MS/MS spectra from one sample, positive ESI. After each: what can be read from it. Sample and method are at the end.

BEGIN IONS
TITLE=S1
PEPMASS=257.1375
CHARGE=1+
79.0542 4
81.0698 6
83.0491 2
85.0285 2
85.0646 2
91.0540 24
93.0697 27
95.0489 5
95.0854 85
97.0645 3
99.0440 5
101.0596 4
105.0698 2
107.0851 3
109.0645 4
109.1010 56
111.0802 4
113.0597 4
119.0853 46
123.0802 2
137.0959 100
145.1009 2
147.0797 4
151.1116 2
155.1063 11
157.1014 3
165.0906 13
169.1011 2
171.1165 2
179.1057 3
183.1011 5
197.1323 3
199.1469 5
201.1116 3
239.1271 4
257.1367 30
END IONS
The ion is C13H21O5+. (p = 0.90). tR 3.3 min.
Assigned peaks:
- 257.1367 precursor
- 183.1011 C10H15O3+
- 165.0906 C10H13O2+
- 155.1063 C9H15O2+
- 147.0797 C10H11O+
- 137.0959 C9H13O+
- 119.0853 C9H11+
- 113.0597 C6H9O2+
- 109.1010 C8H13+
- 101.0596 C5H9O2+
- 99.0440 C5H7O2+
- 95.0854 C7H11+
- 95.0489 C6H7O+
- 93.0697 C7H9+
- 91.0540 C7H7+
- 81.0698 C6H9+
- 79.0542 C6H7+

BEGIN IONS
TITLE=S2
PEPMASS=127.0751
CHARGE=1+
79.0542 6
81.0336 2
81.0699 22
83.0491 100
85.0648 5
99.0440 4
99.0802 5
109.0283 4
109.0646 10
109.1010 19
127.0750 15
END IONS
The ion is C7H11O2+. (p = 1.00). tR 3.4 min.
Assigned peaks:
- 127.0750 precursor
- 109.0646 C7H9O+
- 99.0802 C6H11O+
- 99.0440 C5H7O2+
- 85.0648 C5H9O+
- 83.0491 C5H7O+
- 81.0699 C6H9+
- 79.0542 C6H7+

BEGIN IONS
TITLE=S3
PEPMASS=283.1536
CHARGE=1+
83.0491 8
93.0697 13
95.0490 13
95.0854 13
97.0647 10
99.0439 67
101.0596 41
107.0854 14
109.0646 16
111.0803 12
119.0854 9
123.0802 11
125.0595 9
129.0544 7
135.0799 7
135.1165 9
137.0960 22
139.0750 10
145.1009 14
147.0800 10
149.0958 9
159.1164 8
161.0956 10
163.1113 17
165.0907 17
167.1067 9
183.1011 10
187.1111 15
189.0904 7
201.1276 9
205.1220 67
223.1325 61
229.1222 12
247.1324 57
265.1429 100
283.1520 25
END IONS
The ion is C15H23O5+. (p = 1.00). tR 3.4 min.
Assigned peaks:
- 283.1520 precursor
- 265.1429 C15H21O4+
- 247.1324 C15H19O3+
- 229.1222 C15H17O2+
- 223.1325 C13H19O3+
- 205.1220 C13H17O2+
- 201.1276 C14H17O+
- 189.0904 C12H13O2+
- 187.1111 C13H15O+
- 183.1011 C10H15O3+
- 167.1067 C10H15O2+
- 165.0907 C10H13O2+
- 163.1113 C11H15O+
- 161.0956 C11H13O+
- 159.1164 C12H15+
- 149.0958 C10H13O+
- 147.0800 C10H11O+
- 145.1009 C11H13+
- 139.0750 C8H11O2+
- 137.0960 C9H13O+
- 135.1165 C10H15+
- 129.0544 C6H9O3+
- 125.0595 C7H9O2+
- 119.0854 C9H11+
- 111.0803 C7H11O+
- 109.0646 C7H9O+
- 107.0854 C8H11+
- 101.0596 C5H9O2+
- 99.0439 C5H7O2+
- 97.0647 C6H9O+
- 95.0854 C7H11+
- 95.0490 C6H7O+
- 93.0697 C7H9+
- 83.0491 C5H7O+

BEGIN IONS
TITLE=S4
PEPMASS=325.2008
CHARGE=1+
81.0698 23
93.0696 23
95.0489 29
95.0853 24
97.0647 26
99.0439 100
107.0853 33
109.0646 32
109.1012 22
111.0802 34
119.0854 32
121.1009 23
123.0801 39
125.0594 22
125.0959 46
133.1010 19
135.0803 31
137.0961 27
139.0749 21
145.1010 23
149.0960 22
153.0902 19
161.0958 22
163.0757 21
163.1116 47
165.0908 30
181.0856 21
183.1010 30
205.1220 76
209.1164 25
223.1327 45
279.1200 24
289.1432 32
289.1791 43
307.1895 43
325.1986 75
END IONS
Best ion formula, uncertain: C18H29O5+. (p = 0.88). tR 3.4 min.
Assigned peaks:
- 325.1986 precursor
- 307.1895 C18H27O4+
- 289.1791 C18H25O3+
- 223.1327 C13H19O3+
- 209.1164 C12H17O3+
- 205.1220 C13H17O2+
- 183.1010 C10H15O3+
- 181.0856 C10H13O3+
- 165.0908 C10H13O2+
- 163.1116 C11H15O+
- 163.0757 C10H11O2+
- 161.0958 C11H13O+
- 153.0902 C9H13O2+
- 149.0960 C10H13O+
- 145.1010 C11H13+
- 139.0749 C8H11O2+
- 137.0961 C9H13O+
- 133.1010 C10H13+
- 125.0594 C7H9O2+
- 119.0854 C9H11+
- 111.0802 C7H11O+
- 109.1012 C8H13+
- 109.0646 C7H9O+
- 107.0853 C8H11+
- 99.0439 C5H7O2+
- 97.0647 C6H9O+
- 95.0853 C7H11+
- 95.0489 C6H7O+
- 93.0696 C7H9+
- 81.0698 C6H9+

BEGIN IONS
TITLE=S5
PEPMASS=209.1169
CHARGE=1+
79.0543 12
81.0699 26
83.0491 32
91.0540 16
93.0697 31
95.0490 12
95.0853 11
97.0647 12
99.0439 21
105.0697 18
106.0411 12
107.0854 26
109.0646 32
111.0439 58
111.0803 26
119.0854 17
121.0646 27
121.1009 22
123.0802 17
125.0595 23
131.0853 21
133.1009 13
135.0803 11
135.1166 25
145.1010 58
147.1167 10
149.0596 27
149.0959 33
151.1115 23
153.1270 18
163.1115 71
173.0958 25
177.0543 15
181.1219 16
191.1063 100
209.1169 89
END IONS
The ion is C12H17O3+. (p = 1.00). tR 3.4 min.
Assigned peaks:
- 209.1169 precursor
- 191.1063 C12H15O2+
- 181.1219 C11H17O2+
- 173.0958 C12H13O+
- 163.1115 C11H15O+
- 153.1270 C10H17O+
- 151.1115 C10H15O+
- 149.0959 C10H13O+
- 149.0596 C9H9O2+
- 147.1167 C11H15+
- 145.1010 C11H13+
- 135.1166 C10H15+
- 133.1009 C10H13+
- 131.0853 C10H11+
- 125.0595 C7H9O2+
- 121.0646 C8H9O+
- 119.0854 C9H11+
- 111.0803 C7H11O+
- 111.0439 C6H7O2+
- 109.0646 C7H9O+
- 107.0854 C8H11+
- 106.0411 C7H6O+•
- 105.0697 C8H9+
- 99.0439 C5H7O2+
- 97.0647 C6H9O+
- 95.0853 C7H11+
- 95.0490 C6H7O+
- 93.0697 C7H9+
- 91.0540 C7H7+
- 83.0491 C5H7O+
- 81.0699 C6H9+
- 79.0543 C6H7+

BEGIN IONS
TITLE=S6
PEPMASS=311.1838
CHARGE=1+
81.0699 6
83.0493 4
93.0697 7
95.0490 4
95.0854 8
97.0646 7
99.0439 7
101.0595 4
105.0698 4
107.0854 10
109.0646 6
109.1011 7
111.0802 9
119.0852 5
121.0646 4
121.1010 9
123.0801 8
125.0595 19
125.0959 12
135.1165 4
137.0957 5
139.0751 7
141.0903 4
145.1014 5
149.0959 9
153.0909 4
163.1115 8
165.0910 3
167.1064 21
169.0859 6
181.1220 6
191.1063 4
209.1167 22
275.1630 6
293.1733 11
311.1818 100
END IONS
Unknown. tR 3.3 min.

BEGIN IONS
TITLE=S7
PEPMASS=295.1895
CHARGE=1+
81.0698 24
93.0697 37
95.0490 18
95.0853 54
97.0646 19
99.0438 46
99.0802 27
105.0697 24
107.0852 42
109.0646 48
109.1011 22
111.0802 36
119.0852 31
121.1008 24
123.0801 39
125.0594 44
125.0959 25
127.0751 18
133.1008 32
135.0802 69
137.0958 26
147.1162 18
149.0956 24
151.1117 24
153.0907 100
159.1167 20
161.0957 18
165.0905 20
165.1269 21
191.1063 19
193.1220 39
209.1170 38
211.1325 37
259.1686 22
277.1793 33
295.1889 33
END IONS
Ion C17H27O4+, likely [M+H]+ of C17H26O4; structure open. (p = 0.83). tR 3.3 min.
Assigned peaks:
- 295.1889 precursor
- 277.1793 C17H25O3+
- 259.1686 C17H23O2+
- 211.1325 C12H19O3+
- 209.1170 C12H17O3+
- 193.1220 C12H17O2+
- 191.1063 C12H15O2+
- 165.1269 C11H17O+
- 165.0905 C10H13O2+
- 161.0957 C11H13O+
- 159.1167 C12H15+
- 153.0907 C9H13O2+
- 151.1117 C10H15O+
- 149.0956 C10H13O+
- 147.1162 C11H15+
- 137.0958 C9H13O+
- 133.1008 C10H13+
- 127.0751 C7H11O2+
- 125.0594 C7H9O2+
- 119.0852 C9H11+
- 111.0802 C7H11O+
- 109.1011 C8H13+
- 109.0646 C7H9O+
- 107.0852 C8H11+
- 105.0697 C8H9+
- 99.0802 C6H11O+
- 99.0438 C5H7O2+
- 97.0646 C6H9O+
- 95.0853 C7H11+
- 95.0490 C6H7O+
- 93.0697 C7H9+
- 81.0698 C6H9+

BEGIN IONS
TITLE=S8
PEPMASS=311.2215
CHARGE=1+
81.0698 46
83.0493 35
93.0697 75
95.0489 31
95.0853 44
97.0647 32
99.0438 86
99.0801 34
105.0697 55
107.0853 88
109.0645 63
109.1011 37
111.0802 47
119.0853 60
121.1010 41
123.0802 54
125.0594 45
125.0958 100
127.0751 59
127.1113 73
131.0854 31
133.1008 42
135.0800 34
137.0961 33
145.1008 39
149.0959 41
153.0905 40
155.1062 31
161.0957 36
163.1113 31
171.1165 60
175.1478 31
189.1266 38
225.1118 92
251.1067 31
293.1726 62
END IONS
The ion is C18H31O4+. (p = 0.96). tR 3.4 min.
Assigned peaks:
- 225.1118 C12H17O4+
- 175.1478 C13H19+
- 171.1165 C13H15+
- 163.1113 C11H15O+
- 161.0957 C11H13O+
- 155.1062 C9H15O2+
- 153.0905 C9H13O2+
- 149.0959 C10H13O+
- 145.1008 C11H13+
- 137.0961 C9H13O+
- 133.1008 C10H13+
- 131.0854 C10H11+
- 127.1113 C8H15O+
- 127.0751 C7H11O2+
- 125.0594 C7H9O2+
- 119.0853 C9H11+
- 111.0802 C7H11O+
- 109.1011 C8H13+
- 109.0645 C7H9O+
- 107.0853 C8H11+
- 105.0697 C8H9+
- 99.0801 C6H11O+
- 99.0438 C5H7O2+
- 97.0647 C6H9O+
- 95.0853 C7H11+
- 95.0489 C6H7O+
- 93.0697 C7H9+
- 83.0493 C5H7O+
- 81.0698 C6H9+

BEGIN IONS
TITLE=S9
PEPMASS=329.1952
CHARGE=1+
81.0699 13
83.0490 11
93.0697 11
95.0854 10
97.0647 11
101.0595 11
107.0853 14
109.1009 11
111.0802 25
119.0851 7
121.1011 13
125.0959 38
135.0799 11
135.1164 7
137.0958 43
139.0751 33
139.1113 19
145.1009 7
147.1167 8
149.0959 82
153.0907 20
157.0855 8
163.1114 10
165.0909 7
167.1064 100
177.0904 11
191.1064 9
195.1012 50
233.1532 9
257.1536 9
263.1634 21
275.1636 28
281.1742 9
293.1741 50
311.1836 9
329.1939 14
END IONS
The ion is C17H29O6+. (p = 0.95). tR 3.3 min.
Assigned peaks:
- 329.1939 precursor
- 311.1836 C17H27O5+
- 293.1741 C17H25O4+
- 281.1742 C16H25O4+
- 275.1636 C17H23O3+
- 263.1634 C16H23O3+
- 257.1536 C17H21O2+
- 233.1532 C15H21O2+
- 195.1012 C11H15O3+
- 177.0904 C11H13O2+
- 167.1064 C10H15O2+
- 165.0909 C10H13O2+
- 163.1114 C11H15O+
- 157.0855 C8H13O3+
- 153.0907 C9H13O2+
- 149.0959 C10H13O+
- 147.1167 C11H15+
- 145.1009 C11H13+
- 139.1113 C9H15O+
- 139.0751 C8H11O2+
- 137.0958 C9H13O+
- 135.1164 C10H15+
- 119.0851 C9H11+
- 111.0802 C7H11O+
- 109.1009 C8H13+
- 107.0853 C8H11+
- 101.0595 C5H9O2+
- 97.0647 C6H9O+
- 95.0854 C7H11+
- 93.0697 C7H9+
- 83.0490 C5H7O+
- 81.0699 C6H9+

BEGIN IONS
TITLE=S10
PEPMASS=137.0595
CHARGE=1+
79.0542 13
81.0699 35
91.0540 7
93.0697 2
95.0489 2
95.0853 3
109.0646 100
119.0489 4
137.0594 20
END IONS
The ion is C8H9O2+. (p = 1.00). tR 3.3 min.
Assigned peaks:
- 137.0594 precursor
- 119.0489 C8H7O+
- 109.0646 C7H9O+
- 91.0540 C7H7+
- 81.0699 C6H9+
- 79.0542 C6H7+

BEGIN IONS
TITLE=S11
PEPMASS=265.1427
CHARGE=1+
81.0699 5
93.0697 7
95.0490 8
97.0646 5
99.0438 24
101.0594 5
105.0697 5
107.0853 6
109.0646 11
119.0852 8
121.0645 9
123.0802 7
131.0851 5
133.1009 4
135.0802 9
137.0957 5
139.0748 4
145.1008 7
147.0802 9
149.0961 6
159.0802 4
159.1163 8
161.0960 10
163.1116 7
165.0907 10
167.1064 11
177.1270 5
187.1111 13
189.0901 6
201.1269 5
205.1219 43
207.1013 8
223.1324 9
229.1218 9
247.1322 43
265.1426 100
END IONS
The ion is C15H21O4+. (p = 1.00). tR 3.4 min.
Assigned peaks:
- 265.1426 precursor
- 247.1322 C15H19O3+
- 229.1218 C15H17O2+
- 223.1324 C13H19O3+
- 207.1013 C12H15O3+
- 205.1219 C13H17O2+
- 201.1269 C14H17O+
- 189.0901 C12H13O2+
- 187.1111 C13H15O+
- 177.1270 C12H17O+
- 167.1064 C10H15O2+
- 165.0907 C10H13O2+
- 163.1116 C11H15O+
- 161.0960 C11H13O+
- 159.1163 C12H15+
- 159.0802 C11H11O+
- 149.0961 C10H13O+
- 147.0802 C10H11O+
- 145.1008 C11H13+
- 139.0748 C8H11O2+
- 137.0957 C9H13O+
- 133.1009 C10H13+
- 131.0851 C10H11+
- 121.0645 C8H9O+
- 119.0852 C9H11+
- 109.0646 C7H9O+
- 107.0853 C8H11+
- 105.0697 C8H9+
- 101.0594 C5H9O2+
- 99.0438 C5H7O2+
- 97.0646 C6H9O+
- 95.0490 C6H7O+
- 93.0697 C7H9+
- 81.0699 C6H9+

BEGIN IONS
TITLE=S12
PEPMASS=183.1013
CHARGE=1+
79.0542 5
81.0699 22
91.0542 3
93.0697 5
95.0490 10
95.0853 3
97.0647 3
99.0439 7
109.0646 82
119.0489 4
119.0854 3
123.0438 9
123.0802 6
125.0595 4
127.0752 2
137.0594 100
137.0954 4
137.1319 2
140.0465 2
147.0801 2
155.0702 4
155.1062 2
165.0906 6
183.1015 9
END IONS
The ion is C10H15O3+. (p = 1.00). tR 3.3 min.
Assigned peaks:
- 183.1015 precursor
- 165.0906 C10H13O2+
- 137.0954 C9H13O+
- 137.0594 C8H9O2+
- 125.0595 C7H9O2+
- 123.0438 C7H7O2+
- 109.0646 C7H9O+
- 99.0439 C5H7O2+
- 95.0490 C6H7O+
- 93.0697 C7H9+
- 81.0699 C6H9+
- 79.0542 C6H7+

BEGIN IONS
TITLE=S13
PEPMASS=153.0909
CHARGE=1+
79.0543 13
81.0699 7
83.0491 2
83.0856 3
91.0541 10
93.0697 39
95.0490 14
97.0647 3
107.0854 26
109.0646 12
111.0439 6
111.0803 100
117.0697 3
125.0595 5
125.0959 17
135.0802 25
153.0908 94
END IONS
The ion is C9H13O2+. (p = 1.00). tR 3.5 min.
Assigned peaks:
- 153.0908 precursor
- 125.0595 C7H9O2+
- 111.0803 C7H11O+
- 111.0439 C6H7O2+
- 109.0646 C7H9O+
- 107.0854 C8H11+
- 95.0490 C6H7O+
- 93.0697 C7H9+
- 91.0541 C7H7+
- 81.0699 C6H9+
- 79.0543 C6H7+

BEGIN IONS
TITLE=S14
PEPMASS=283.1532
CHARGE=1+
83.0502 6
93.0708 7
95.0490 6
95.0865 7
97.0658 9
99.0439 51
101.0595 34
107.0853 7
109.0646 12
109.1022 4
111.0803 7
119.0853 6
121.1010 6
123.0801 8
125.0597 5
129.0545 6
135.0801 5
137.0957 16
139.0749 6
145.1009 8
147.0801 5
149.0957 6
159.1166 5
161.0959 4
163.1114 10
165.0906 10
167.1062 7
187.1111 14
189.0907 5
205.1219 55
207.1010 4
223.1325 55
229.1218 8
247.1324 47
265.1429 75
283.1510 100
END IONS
Unknown. tR 3.4 min.

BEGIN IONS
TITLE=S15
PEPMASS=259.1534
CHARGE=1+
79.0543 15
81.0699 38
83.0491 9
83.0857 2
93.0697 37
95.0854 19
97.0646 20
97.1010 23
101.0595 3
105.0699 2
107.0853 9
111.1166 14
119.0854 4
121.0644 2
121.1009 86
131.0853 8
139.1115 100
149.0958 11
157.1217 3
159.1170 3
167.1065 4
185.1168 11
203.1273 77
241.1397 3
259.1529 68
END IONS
Best ion formula, uncertain: C13H23O5+. (p = 0.88). tR 3.4 min.
Structure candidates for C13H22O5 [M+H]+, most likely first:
- 10-(oxiran-2-ylmethoxy)-10-oxodecanoic acid, O=C(O)CCCCCCCCC(=O)OCC1CO1 (25%)
- not listed (75%)
Assigned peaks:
- 259.1529 precursor
- 203.1273 C10H19O4+
- 185.1168 C10H17O3+
- 149.0958 C10H13O+
- 139.1115 C9H15O+
- 131.0853 C10H11+
- 111.1166 C8H15+
- 107.0853 C8H11+
- 97.1010 C7H13+
- 97.0646 C6H9O+
- 95.0854 C7H11+
- 93.0697 C7H9+
- 83.0491 C5H7O+
- 81.0699 C6H9+
- 79.0543 C6H7+

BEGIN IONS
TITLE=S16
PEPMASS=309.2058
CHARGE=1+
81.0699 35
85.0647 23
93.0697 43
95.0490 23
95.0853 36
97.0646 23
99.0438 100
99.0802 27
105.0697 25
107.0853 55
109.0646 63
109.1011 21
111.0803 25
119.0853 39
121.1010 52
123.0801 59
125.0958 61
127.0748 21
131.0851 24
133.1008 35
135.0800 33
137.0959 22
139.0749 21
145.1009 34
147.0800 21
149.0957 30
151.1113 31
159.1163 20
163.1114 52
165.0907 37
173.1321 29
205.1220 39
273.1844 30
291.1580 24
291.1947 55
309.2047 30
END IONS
The ion is C18H29O4+. (p = 0.99). tR 3.3 min.
Assigned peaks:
- 309.2047 precursor
- 291.1947 C18H27O3+
- 273.1844 C18H25O2+
- 205.1220 C13H17O2+
- 173.1321 C13H17+
- 165.0907 C10H13O2+
- 163.1114 C11H15O+
- 159.1163 C12H15+
- 151.1113 C10H15O+
- 149.0957 C10H13O+
- 147.0800 C10H11O+
- 145.1009 C11H13+
- 139.0749 C8H11O2+
- 137.0959 C9H13O+
- 133.1008 C10H13+
- 131.0851 C10H11+
- 127.0748 C7H11O2+
- 119.0853 C9H11+
- 111.0803 C7H11O+
- 109.1011 C8H13+
- 109.0646 C7H9O+
- 107.0853 C8H11+
- 105.0697 C8H9+
- 99.0802 C6H11O+
- 99.0438 C5H7O2+
- 97.0646 C6H9O+
- 95.0853 C7H11+
- 95.0490 C6H7O+
- 93.0697 C7H9+
- 85.0647 C5H9O+
- 81.0699 C6H9+

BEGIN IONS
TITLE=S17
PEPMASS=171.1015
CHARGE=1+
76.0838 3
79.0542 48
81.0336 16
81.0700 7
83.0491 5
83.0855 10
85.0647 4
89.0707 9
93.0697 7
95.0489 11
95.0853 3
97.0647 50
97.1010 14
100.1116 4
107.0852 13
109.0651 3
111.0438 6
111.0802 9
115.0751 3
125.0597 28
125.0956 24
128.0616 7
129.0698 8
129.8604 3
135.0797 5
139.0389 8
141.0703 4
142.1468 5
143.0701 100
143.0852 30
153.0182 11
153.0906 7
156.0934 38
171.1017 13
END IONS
The ion is C9H15O3+. (p = 0.99). tR 3.4 min.
Assigned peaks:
- 171.1017 precursor
- 153.0906 C9H13O2+
- 143.0701 C7H11O3+
- 125.0597 C7H9O2+
- 111.0802 C7H11O+
- 111.0438 C6H7O2+
- 107.0852 C8H11+
- 97.1010 C7H13+
- 97.0647 C6H9O+
- 95.0489 C6H7O+
- 93.0697 C7H9+
- 85.0647 C5H9O+
- 83.0855 C6H11+
- 83.0491 C5H7O+
- 81.0700 C6H9+
- 81.0336 C5H5O+
- 79.0542 C6H7+

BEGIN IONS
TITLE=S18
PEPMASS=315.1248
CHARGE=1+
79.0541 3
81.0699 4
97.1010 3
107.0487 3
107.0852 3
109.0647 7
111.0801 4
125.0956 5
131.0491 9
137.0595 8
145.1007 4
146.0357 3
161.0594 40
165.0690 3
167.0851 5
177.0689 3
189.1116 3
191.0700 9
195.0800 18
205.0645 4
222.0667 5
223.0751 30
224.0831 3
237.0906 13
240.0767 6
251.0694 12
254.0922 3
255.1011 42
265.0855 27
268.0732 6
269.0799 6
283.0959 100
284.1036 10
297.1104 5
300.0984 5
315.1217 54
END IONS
Not annotated. tR 3.5 min.

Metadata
Mass spectrometer: Q Exactive
Study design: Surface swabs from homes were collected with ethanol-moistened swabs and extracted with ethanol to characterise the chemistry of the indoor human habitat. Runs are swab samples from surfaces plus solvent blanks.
Sample: run type: blank
Study: Homechem LCMS data
Keywords: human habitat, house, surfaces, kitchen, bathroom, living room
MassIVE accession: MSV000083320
